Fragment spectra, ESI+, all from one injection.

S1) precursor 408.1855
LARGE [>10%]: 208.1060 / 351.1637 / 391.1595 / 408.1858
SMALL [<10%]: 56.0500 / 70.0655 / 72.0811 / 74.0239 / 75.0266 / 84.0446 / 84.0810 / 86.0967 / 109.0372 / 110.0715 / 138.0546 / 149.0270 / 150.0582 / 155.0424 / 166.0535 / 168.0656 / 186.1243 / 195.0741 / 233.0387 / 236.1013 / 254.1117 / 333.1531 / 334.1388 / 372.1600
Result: Ion C16H27N5NaO6+, likely [M+Na]+ of C16H27N5O6; structure open. Elutes at 0.8 min.
Peaks:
- 56.0500 = C3H6N+
- 70.0655 = C4H8N+
- 72.0811 = C4H10N+
- 74.0239 = C2H4NO2+
- 84.0446 = C4H6NO+
- 84.0810 = C5H10N+
- 86.0967 = C5H12N+
- 109.0372 = C3H6N2NaO+
- 110.0715 = C5H8N3+
- 138.0546 = C7H8NO2+
- 155.0424 = C4H8N2NaO3+
- 166.0535 = C11H6N2+•
- 168.0656 = C8H10NO3+
- 186.1243 = C8H16N3O2+
- 195.0741 = C7H12N2NaO3+
- 208.1060 = C8H15N3NaO2+
- 236.1013 = C9H15N3NaO3+ (loss of C7H12N2O3)
- 254.1117 = C9H17N3NaO4+ (loss of C7H10N2O2)
- 333.1531 = C14H22N4NaO4+ (loss of C2H5NO2)
- 351.1637 = C14H24N4NaO5+ (loss of C2H3NO)
- 391.1595 = C16H24N4NaO6+ (loss of NH3)
- 408.1858 = C16H27N5NaO6+ (precursor)
Candidates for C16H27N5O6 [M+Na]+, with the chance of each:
- CC(C)C(NC(=O)C(N)CC(N)=O)C(=O)N1CCCC1C(=O)NCC(=O)O (in silico) 0.21
- other 0.79

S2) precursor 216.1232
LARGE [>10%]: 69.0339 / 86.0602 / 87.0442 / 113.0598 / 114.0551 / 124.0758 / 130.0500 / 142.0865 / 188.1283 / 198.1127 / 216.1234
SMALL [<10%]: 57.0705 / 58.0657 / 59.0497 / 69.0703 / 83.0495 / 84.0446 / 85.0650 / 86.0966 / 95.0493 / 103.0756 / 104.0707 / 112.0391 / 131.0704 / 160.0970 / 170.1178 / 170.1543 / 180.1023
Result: Level 3: related to the [M+H-H2O]+ ion of pantothenic acid, CC(C)(CO)C(O)C(=O)NCCC(=O)O, with +CH2 (+14.0157 Da). That gives C10H18NO4+. Most simply one more CH2 (methylated form or homolog), position undetermined. The link is tentative. Elutes at 1.1 min.
Peaks:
- 57.0705 = C4H9+ (loss of C6H9NO4)
- 69.0339 = C4H5O+ (loss of C6H13NO3)
- 69.0703 = C5H9+ (loss of C5H9NO4)
- 83.0495 = C5H7O+ (loss of C5H11NO3)
- 84.0446 = C4H6NO+ (loss of C6H12O3)
- 85.0650 = C5H9O+ (loss of C5H9NO3)
- 86.0602 = C4H8NO+ (loss of C6H10O3)
- 86.0966 = C5H12N+ (loss of C5H6O4)
- 87.0442 = C4H7O2+ (loss of C6H11NO2)
- 95.0493 = C6H7O+ (loss of C4H11NO3)
- 103.0756 = C5H11O2+ (loss of C5H7NO2)
- 104.0707 = C4H10NO2+ (loss of C6H8O2)
- 112.0391 = C5H6NO2+ (loss of C5H12O2)
- 113.0598 = C6H9O2+ (loss of C4H9NO2)
- 114.0551 = C5H8NO2+ (loss of C5H10O2)
- 124.0758 = C7H10NO+ (loss of C3H8O3)
- 130.0500 = C5H8NO3+ (loss of C5H10O)
- 131.0704 = C6H11O3+ (loss of C4H7NO)
- 142.0865 = C7H12NO2+ (loss of C3H6O2)
- 160.0970 = C7H14NO3+ (loss of C3H4O)
- 170.1178 = C9H16NO2+ (loss of CH2O2)
- 180.1023 = C10H14NO2+ (loss of 2 H2O)
- 188.1283 = C9H18NO3+ (loss of CO)
- 198.1127 = C10H16NO3+ (loss of H2O)
- 216.1234 = C10H18NO4+ (precursor)

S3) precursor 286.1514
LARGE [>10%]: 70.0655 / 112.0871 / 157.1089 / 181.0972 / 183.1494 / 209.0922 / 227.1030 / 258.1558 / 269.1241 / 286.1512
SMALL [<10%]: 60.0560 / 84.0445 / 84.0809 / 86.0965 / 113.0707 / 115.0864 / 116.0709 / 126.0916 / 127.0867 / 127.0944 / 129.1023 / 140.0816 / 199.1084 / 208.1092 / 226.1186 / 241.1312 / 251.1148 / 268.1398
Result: Composition C11H20N5O4+; not identified further. Class: Carboxylic acids and derivatives. Elutes at 1.3 min.
Peaks:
- 70.0655 = C4H8N+
- 84.0445 = C4H6NO+
- 84.0809 = C5H10N+
- 86.0965 = C5H12N+
- 112.0871 = C5H10N3+ (loss of C6H10N2O4)
- 113.0707 = C5H9N2O+ (loss of C6H11N3O3)
- 115.0864 = C5H11N2O+ (loss of C6H9N3O3)
- 116.0709 = C5H10NO2+ (loss of C6H10N4O2)
- 126.0916 = C7H12NO+ (loss of C4H8N4O3)
- 127.0867 = C6H11N2O+ (loss of C5H9N3O3)
- 129.1023 = C6H13N2O+ (loss of C5H7N3O3)
- 140.0816 = C6H10N3O+ (loss of C5H10N2O3)
- 157.1089 = C6H13N4O+ (loss of C5H7NO3)
- 181.0972 = C9H13N2O2+ (loss of C2H7N3O2)
- 183.1494 = C10H19N2O+ (loss of CHN3O3)
- 199.1084 = C9H15N2O3+ (loss of C2H5N3O)
- 208.1092 = C10H14N3O2+ (loss of CH6N2O2)
- 209.0922 = C10H13N2O3+ (loss of CH7N3O)
- 226.1186 = C10H16N3O3+ (loss of CH4N2O)
- 227.1030 = C10H15N2O4+ (loss of CH5N3)
- 251.1148 = C11H15N4O3+ (loss of H2O + NH3)
- 258.1558 = C10H20N5O3+ (loss of CO)
- 268.1398 = C11H18N5O3+ (loss of H2O)
- 269.1241 = C11H17N4O4+ (loss of NH3)
- 286.1512 = C11H20N5O4+ (precursor)
Candidates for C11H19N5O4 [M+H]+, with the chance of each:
- cyclo(L-arginyl-glutamyl), N=C(N)NCCCC1NC(=O)C(CCC(=O)O)NC1=O 0.40
- NC(N)=NCCCC(NC(=O)C1CCC(=O)N1)C(=O)O 0.04
- CC1OC(=O)C(CCCNC(=N)N)NC(=O)CNC1=O (in silico) 0.03
- other 0.53

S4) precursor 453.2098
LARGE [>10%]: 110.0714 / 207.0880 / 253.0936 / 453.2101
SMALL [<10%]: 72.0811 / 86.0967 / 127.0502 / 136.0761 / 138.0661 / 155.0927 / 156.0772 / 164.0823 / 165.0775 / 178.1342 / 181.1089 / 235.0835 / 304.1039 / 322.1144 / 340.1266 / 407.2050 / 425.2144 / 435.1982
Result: Ion C19H29N6O7+, likely [M+H]+ of C19H28N6O7; structure open. Elutes at 0.8 min.
Peaks:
- 86.0967 = C5H12N+
- 110.0714 = C5H8N3+
- 155.0927 = C6H11N4O+
- 156.0772 = C6H10N3O2+
- 207.0880 = C9H11N4O2+
- 235.0835 = C10H11N4O3+
- 253.0936 = C10H13N4O4+
- 322.1144 = C13H16N5O5+ (loss of C6H13NO2)
- 425.2144 = C18H29N6O6+ (loss of CO)
- 435.1982 = C19H27N6O6+ (loss of H2O)
- 453.2101 = C19H29N6O7+ (precursor)

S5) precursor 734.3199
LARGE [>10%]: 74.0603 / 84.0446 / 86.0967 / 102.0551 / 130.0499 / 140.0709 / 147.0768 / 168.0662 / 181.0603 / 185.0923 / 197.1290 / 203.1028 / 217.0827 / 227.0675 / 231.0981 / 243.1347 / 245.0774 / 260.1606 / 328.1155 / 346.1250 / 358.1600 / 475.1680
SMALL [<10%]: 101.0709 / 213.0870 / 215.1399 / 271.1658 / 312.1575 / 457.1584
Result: Ion C29H48N7O15+, likely [M+H]+ of C29H47N7O15; structure open. Class: Carboxylic acids and derivatives. Elutes at 1.1 min.
Peaks:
- 74.0603 = C3H8NO+
- 84.0446 = C4H6NO+
- 86.0967 = C5H12N+
- 101.0709 = C4H9N2O+
- 102.0551 = C4H8NO2+
- 130.0499 = C5H8NO3+
- 140.0709 = C7H10NO2+
- 147.0768 = C5H11N2O3+
- 168.0662 = C8H10NO3+
- 181.0603 = C8H9N2O3+
- 185.0923 = C8H13N2O3+
- 197.1290 = C10H17N2O2+
- 203.1028 = C8H15N2O4+
- 213.0870 = C9H13N2O4+
- 215.1399 = C10H19N2O3+
- 227.0675 = C10H7N6O+
- 231.0981 = C9H15N2O5+
- 260.1606 = C11H22N3O4+
- 271.1658 = C13H23N2O4+
- 312.1575 = C15H18N7O+
- 328.1155 = C14H14N7O3+
- 346.1250 = C13H20N3O8+
- 475.1680 = C18H27N4O11+

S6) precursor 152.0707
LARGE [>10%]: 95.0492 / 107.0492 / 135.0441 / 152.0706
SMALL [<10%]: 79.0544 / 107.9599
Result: Composition C8H10NO2+; not identified further. Elutes at 1.0 min.
Peaks:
- 79.0544 = C6H7+ (loss of C2H3NO2)
- 95.0492 = C6H7O+ (loss of C2H3NO)
- 107.0492 = C7H7O+ (loss of CH3NO)
- 135.0441 = C8H7O2+ (loss of NH3)
- 152.0706 = C8H10NO2+ (precursor)

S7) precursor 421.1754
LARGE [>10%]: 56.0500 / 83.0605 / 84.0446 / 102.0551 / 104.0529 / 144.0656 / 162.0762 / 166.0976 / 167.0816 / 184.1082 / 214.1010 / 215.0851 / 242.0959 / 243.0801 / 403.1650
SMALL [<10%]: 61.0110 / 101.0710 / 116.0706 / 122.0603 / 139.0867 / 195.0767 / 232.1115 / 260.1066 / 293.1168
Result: Ion C16H29N4O7S+, likely [M+H]+ of C16H28N4O7S; structure open. Elutes at 1.2 min.
Peaks:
- 56.0500 = C3H6N+
- 83.0605 = C4H7N2+
- 84.0446 = C4H6NO+
- 101.0710 = C4H9N2O+
- 102.0551 = C4H8NO2+
- 104.0529 = C4H10NS+
- 144.0656 = C6H10NO3+
- 162.0762 = C6H12NO4+
- 166.0976 = C8H12N3O+
- 167.0816 = C8H11N2O2+
- 184.1082 = C8H14N3O2+
- 214.1010 = C9H16N3OS+
- 215.0851 = C9H15N2O2S+
- 232.1115 = C9H18N3O2S+ (loss of C7H11NO5)
- 242.0959 = C10H16N3O2S+ (loss of C6H13NO5)
- 243.0801 = C10H15N2O3S+ (loss of C6H14N2O4)
- 260.1066 = C10H18N3O3S+ (loss of C6H11NO4)
- 403.1650 = C16H27N4O6S+ (loss of H2O)
Candidates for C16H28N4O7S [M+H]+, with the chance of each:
- COC(=O)C(CCC(=O)O)NC(=O)C(CCSC)NC(=O)C(N)CCC(N)=O (in silico) 0.19
- other 0.81

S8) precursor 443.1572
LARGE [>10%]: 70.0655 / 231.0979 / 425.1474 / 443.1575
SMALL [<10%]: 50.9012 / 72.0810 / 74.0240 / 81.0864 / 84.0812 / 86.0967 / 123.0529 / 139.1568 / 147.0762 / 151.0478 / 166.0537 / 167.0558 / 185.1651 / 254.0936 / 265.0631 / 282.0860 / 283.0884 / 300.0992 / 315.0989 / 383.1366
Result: Ion C16H28N4NaO7S+, likely [M+Na]+ of C16H28N4O7S; structure open. Another ion of the same compound would help confirm this. Elutes at 1.2 min.
Peaks:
- 70.0655 = C4H8N+
- 72.0810 = C4H10N+
- 84.0812 = C5H10N+
- 86.0967 = C5H12N+
- 123.0529 = C4H8N2NaO+
- 147.0762 = C5H11N2O3+
- 151.0478 = C5H8N2NaO2+
- 166.0537 = C5H12NO3S+
- 185.1651 = C10H21N2O+
- 231.0979 = C9H15N2O5+
- 300.0992 = C10H19N3NaO4S+ (loss of C6H9NO3)
- 315.0989 = C11H20N2NaO5S+ (loss of C5H8N2O2)
- 383.1366 = C14H24N4NaO5S+ (loss of C2H4O2)
- 425.1474 = C16H26N4NaO6S+ (loss of H2O)
- 443.1575 = C16H28N4NaO7S+ (precursor)

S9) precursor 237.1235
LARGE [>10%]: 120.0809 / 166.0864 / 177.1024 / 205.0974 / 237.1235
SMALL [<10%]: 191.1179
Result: Composition C12H17N2O3+; not identified further. Elutes at 1.2 min.
Peaks:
- 120.0809 = C8H10N+ (loss of C4H7NO3)
- 166.0864 = C9H12NO2+ (loss of C3H5NO)
- 177.1024 = C10H13N2O+ (loss of C2H4O2)
- 205.0974 = C11H13N2O2+ (loss of CH4O)
- 237.1235 = C12H17N2O3+ (precursor)

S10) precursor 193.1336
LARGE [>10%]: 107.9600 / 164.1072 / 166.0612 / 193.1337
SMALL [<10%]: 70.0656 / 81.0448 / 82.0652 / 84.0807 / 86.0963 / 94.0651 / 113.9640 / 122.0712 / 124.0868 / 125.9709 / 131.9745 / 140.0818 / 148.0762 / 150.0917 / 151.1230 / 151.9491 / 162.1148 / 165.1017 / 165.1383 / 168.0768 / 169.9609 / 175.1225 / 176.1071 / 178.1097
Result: Composition C11H17N2O+; not identified further. Elutes at 0.9 min.
Peaks:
- 70.0656 = C4H8N+ (loss of C7H9NO)
- 81.0448 = C4H5N2+ (loss of C7H12O)
- 82.0652 = C5H8N+ (loss of C6H9NO)
- 84.0807 = C5H10N+ (loss of C6H7NO)
- 94.0651 = C6H8N+ (loss of C5H9NO)
- 148.0762 = C9H10NO+ (loss of C2H7N)
- 150.0917 = C9H12NO+ (loss of C2H5N)
- 162.1148 = C10H14N2+•
- 164.1072 = C10H14NO+ (loss of CH3N)
- 165.1017 = C9H13N2O+ (loss of C2H4)
- 165.1383 = C10H17N2+ (loss of CO)
- 175.1225 = C11H15N2+ (loss of H2O)
- 176.1071 = C11H14NO+ (loss of NH3)
- 193.1337 = C11H17N2O+ (precursor)

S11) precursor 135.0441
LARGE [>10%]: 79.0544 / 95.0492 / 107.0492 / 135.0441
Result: Composition C8H7O2+; not identified further. Elutes at 1.0 min.
Peaks:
- 79.0544 = C6H7+ (loss of C2O2)
- 107.0492 = C7H7O+ (loss of CO)
- 135.0441 = C8H7O2+ (precursor)

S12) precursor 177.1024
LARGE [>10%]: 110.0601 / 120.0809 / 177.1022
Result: Composition C10H13N2O+; not identified further. May be an in-source fragment. Elutes at 0.9 min.
Peaks:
- 110.0601 = C6H8NO+ (loss of C4H5N)
- 120.0809 = C8H10N+ (loss of C2H3NO)
- 177.1022 = C10H13N2O+ (precursor)

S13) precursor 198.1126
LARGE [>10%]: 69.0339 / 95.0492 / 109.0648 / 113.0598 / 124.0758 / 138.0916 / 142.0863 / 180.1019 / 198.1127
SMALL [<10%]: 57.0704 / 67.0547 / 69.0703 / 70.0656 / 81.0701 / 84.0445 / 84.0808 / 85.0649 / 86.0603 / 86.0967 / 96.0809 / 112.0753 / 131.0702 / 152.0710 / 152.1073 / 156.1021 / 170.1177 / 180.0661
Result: Composition C10H16NO3+; not identified further. Elutes at 1.1 min.
Peaks:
- 69.0339 = C4H5O+ (loss of C6H11NO2)
- 69.0703 = C5H9+ (loss of C5H7NO3)
- 81.0701 = C6H9+ (loss of C4H7NO3)
- 86.0603 = C4H8NO+ (loss of C6H8O2)
- 86.0967 = C5H12N+ (loss of C5H4O3)
- 95.0492 = C6H7O+ (loss of C4H9NO2)
- 96.0809 = C6H10N+ (loss of C4H6O3)
- 109.0648 = C7H9O+ (loss of C3H7NO2)
- 113.0598 = C6H9O2+ (loss of C4H7NO)
- 124.0758 = C7H10NO+ (loss of C3H6O2)
- 131.0702 = C6H11O3+ (loss of C4H5N)
- 138.0916 = C8H12NO+ (loss of C2H4O2)
- 142.0863 = C7H12NO2+ (loss of C3H4O)
- 152.0710 = C8H10NO2+ (loss of C2H6O)
- 152.1073 = C9H14NO+ (loss of CH2O2)
- 170.1177 = C9H16NO2+ (loss of CO)
- 180.1019 = C10H14NO2+ (loss of H2O)
- 198.1127 = C10H16NO3+ (precursor)

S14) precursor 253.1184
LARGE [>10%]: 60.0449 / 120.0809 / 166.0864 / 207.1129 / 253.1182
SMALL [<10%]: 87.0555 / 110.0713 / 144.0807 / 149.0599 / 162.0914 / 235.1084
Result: Neutral formula C12H16N2O4 ([M+H]+); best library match Ser-phe, SMILES C(=O)(NC(Cc1ccccc1)C(=O)O)C(N)CO. Belongs to Carboxylic acids and derivatives. Elutes at 0.9 min.
Peaks:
- 60.0449 = C2H6NO+ (loss of C10H11NO3)
- 87.0555 = C3H7N2O+ (loss of C9H10O3)
- 120.0809 = C8H10N+ phenylalanine immonium
- 144.0807 = C10H10N+ (loss of C2H7NO4)
- 149.0599 = C9H9O2+ (piece *C(Cc1ccccc1)C(=O)O)
- 162.0914 = C10H12NO+ (loss of C2H5NO3)
- 166.0864 = C9H12NO2+ (piece *NC(Cc1ccccc1)C(=O)O)
- 207.1129 = C11H15N2O2+ (loss of CH2O2)
- 235.1084 = C12H15N2O3+ (loss of H2O)
- 253.1182 = C12H17N2O4+ (precursor)

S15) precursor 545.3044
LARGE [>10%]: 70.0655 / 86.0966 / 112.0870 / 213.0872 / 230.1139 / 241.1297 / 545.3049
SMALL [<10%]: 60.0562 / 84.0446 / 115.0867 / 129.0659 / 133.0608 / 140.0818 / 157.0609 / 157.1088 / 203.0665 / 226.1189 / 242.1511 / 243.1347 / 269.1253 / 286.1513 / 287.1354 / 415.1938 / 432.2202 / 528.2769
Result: Ion C22H41N8O8+, likely [M+H]+ of C22H40N8O8; structure open. Elutes at 1.2 min.
Peaks:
- 70.0655 = C4H8N+
- 86.0966 = C5H12N+
- 112.0870 = C5H10N3+
- 133.0608 = C4H9N2O3+
- 140.0818 = C6H10N3O+
- 157.1088 = C6H13N4O+
- 213.0872 = C9H13N2O4+
- 230.1139 = C9H16N3O4+
- 241.1297 = C10H17N4O3+
- 415.1938 = C16H27N6O7+ (loss of C6H14N2O)
- 432.2202 = C16H30N7O7+ (loss of C6H11NO)
- 545.3049 = C22H41N8O8+ (precursor)

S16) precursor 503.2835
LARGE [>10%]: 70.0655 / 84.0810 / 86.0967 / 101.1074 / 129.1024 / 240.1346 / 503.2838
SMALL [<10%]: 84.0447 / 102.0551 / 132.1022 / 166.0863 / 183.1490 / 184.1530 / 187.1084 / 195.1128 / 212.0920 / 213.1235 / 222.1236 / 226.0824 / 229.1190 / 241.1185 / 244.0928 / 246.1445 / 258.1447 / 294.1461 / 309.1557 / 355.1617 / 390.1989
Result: Ion C21H39N6O8+, likely [M+H]+ of C21H38N6O8; structure open. Elutes at 0.9 min.
Peaks:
- 70.0655 = C4H8N+
- 84.0447 = C4H6NO+
- 84.0810 = C5H10N+
- 86.0967 = C5H12N+
- 101.1074 = C5H13N2+
- 129.1024 = C6H13N2O+
- 132.1022 = C6H14NO2+
- 183.1490 = C10H19N2O+
- 187.1084 = C8H15N2O3+
- 212.0920 = C10H14NO4+
- 226.0824 = C9H12N3O4+
- 240.1346 = C11H18N3O3+
- 246.1445 = C10H20N3O4+
- 258.1447 = C11H20N3O4+
- 390.1989 = C15H28N5O7+ (loss of C6H11NO)
- 503.2838 = C21H39N6O8+ (precursor)
Candidates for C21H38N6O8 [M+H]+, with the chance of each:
- CC(C)CC(NC(=O)C(CC(N)=O)NC(=O)C(CCC(=O)O)NC(=O)C(N)CCCCN)C(=O)O (in silico) 0.11
- CCC(C)C(NC(=O)C(CC(N)=O)NC(=O)C(CCC(=O)O)NC(=O)C(N)CCCCN)C(=O)O (in silico) 0.03
- other 0.86

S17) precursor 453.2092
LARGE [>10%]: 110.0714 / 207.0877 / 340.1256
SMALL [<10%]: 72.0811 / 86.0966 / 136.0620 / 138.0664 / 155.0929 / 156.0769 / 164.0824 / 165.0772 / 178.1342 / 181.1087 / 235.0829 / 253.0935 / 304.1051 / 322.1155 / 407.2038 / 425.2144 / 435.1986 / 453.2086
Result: Ion C19H29N6O7+, likely [M+H]+ of C19H28N6O7; structure open. Elutes at 1.2 min.
Peaks:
- 86.0966 = C5H12N+
- 110.0714 = C5H8N3+
- 155.0929 = C6H11N4O+
- 156.0769 = C6H10N3O2+
- 178.1342 = C10H16N3+
- 207.0877 = C9H11N4O2+
- 235.0829 = C10H11N4O3+
- 253.0935 = C10H13N4O4+
- 322.1155 = C13H16N5O5+ (loss of C6H13NO2)
- 340.1256 = C13H18N5O6+ (loss of C6H11NO)
- 425.2144 = C18H29N6O6+ (loss of CO)
- 435.1986 = C19H27N6O6+ (loss of H2O)
- 453.2086 = C19H29N6O7+ (precursor)

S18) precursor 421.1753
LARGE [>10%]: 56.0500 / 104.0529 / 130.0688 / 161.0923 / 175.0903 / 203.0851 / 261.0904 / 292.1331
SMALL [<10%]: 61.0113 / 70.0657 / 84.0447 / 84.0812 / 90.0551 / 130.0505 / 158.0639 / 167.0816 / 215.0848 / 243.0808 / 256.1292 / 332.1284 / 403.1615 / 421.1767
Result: Ion C16H29N4O7S+, likely [M+H]+ of C16H28N4O7S; structure open. Class: Carboxylic acids and derivatives. Elutes at 0.8 min.
Peaks:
- 56.0500 = C3H6N+
- 61.0113 = C2H5S+
- 84.0812 = C5H10N+
- 104.0529 = C4H10NS+
- 130.0688 = C6H12NS+
- 158.0639 = C7H12NOS+
- 161.0923 = C6H13N2O3+
- 175.0903 = C7H15N2OS+
- 215.0848 = C9H15N2O2S+
- 243.0808 = C10H15N2O3S+ (loss of C6H14N2O4)
- 261.0904 = C10H17N2O4S+ (loss of C6H12N2O3)
- 292.1331 = C11H22N3O4S+ (loss of C5H7NO3)
- 332.1284 = C13H22N3O5S+ (loss of C3H7NO2)
- 421.1767 = C16H29N4O7S+ (precursor)
Candidates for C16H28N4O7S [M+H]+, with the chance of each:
- CSCCC(NC(=O)CCC(N)C(=O)O)C(=O)NC(C)C(=O)NC(C)C(=O)O (in silico) 0.21
- other 0.79

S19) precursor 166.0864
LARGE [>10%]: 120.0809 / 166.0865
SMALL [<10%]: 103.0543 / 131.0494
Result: Composition C9H12NO2+; not identified further. Class: Carboxylic acids and derivatives. May be an in-source fragment. Elutes at 0.8 min.
Peaks:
- 120.0809 = C8H10N+ (loss of CH2O2)
- 166.0865 = C9H12NO2+ (precursor)

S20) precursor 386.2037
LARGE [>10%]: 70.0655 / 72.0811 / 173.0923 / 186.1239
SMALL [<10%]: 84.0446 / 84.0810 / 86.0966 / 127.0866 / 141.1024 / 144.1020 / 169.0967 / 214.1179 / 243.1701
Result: Ion C16H28N5O6+, likely [M+H]+ of C16H27N5O6; structure open. Elutes at 0.9 min.
Peaks:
- 70.0655 = C4H8N+
- 72.0811 = C4H10N+
- 84.0810 = C5H10N+
- 141.1024 = C7H13N2O+
- 144.1020 = C7H14NO2+
- 169.0967 = C8H13N2O2+
- 173.0923 = C7H13N2O3+
- 186.1239 = C8H16N3O2+
- 214.1179 = C9H16N3O3+ (loss of C7H12N2O3)
Candidates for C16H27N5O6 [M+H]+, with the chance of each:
- CC(C)C(NC(=O)C(N)CC(N)=O)C(=O)N1CCCC1C(=O)NCC(=O)O (in silico) 0.22
- other 0.78

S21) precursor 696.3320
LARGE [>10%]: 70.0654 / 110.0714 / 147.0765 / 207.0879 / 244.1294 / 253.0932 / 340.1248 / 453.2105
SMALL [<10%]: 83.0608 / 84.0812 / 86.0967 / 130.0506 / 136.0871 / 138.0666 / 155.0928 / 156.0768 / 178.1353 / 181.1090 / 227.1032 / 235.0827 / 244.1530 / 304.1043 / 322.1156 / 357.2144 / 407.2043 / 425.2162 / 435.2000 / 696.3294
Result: Ion C29H46N9O11+, likely [M+H]+ of C29H45N9O11; structure open. Class: Polypeptides. Elutes at 1.3 min.
Peaks:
- 70.0654 = C4H8N+
- 86.0967 = C5H12N+
- 110.0714 = C5H8N3+
- 147.0765 = C5H11N2O3+
- 155.0928 = C6H11N4O+
- 156.0768 = C6H10N3O2+
- 207.0879 = C9H11N4O2+
- 235.0827 = C10H11N4O3+
- 244.1294 = C10H18N3O4+
- 253.0932 = C10H13N4O4+
- 304.1043 = C13H14N5O4+
- 435.2000 = C19H27N6O6+
- 453.2105 = C19H29N6O7+
- 696.3294 = C29H46N9O11+ (precursor)

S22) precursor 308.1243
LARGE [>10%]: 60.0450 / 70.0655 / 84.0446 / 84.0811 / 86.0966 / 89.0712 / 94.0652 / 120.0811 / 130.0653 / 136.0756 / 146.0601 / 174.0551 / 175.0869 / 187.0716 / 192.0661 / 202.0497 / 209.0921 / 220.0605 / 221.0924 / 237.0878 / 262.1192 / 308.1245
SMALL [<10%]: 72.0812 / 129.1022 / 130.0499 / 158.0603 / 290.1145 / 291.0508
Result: Ion C14H18N3O5+, likely [M+H]+ of C14H17N3O5; structure open. Elutes at 0.9 min.
Peaks:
- 60.0450 = C2H6NO+
- 70.0655 = C4H8N+
- 72.0812 = C4H10N+
- 84.0446 = C4H6NO+
- 84.0811 = C5H10N+
- 86.0966 = C5H12N+
- 89.0712 = C3H9N2O+
- 94.0652 = C6H8N+
- 120.0811 = C8H10N+ (loss of C6H8N2O5)
- 129.1022 = C6H13N2O+ (loss of C8H5NO4)
- 130.0499 = C5H8NO3+ (loss of C9H10N2O2)
- 130.0653 = C9H8N+ (loss of C5H10N2O5)
- 136.0756 = C8H10NO+ (loss of C6H8N2O4)
- 146.0601 = C9H8NO+ (loss of C5H10N2O4)
- 158.0603 = C10H8NO+ (loss of C4H10N2O4)
- 174.0551 = C10H8NO2+ (loss of C4H10N2O3)
- 175.0869 = C10H11N2O+ (loss of C4H7NO4)
- 187.0716 = C7H11N2O4+ (loss of C7H7NO)
- 192.0661 = C10H10NO3+ (loss of C4H8N2O2)
- 202.0497 = C11H8NO3+ (loss of C3H10N2O2)
- 209.0921 = C10H13N2O3+ (loss of C4H5NO2)
- 220.0605 = C11H10NO4+ (loss of C3H8N2O)
- 221.0924 = C11H13N2O3+ (loss of C3H5NO2)
- 237.0878 = C11H13N2O4+ (loss of C3H5NO)
- 262.1192 = C13H16N3O3+ (loss of CH2O2)
- 290.1145 = C14H16N3O4+ (loss of H2O)
- 308.1245 = C14H18N3O5+ (precursor)

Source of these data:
Source given for the study: Bacteria
MS platform: Q Exactive
Treatment: iron added
Strain: JB182
Study: Cheese culture extracts 20190516
Keywords: cheese, bacteria, siderophore
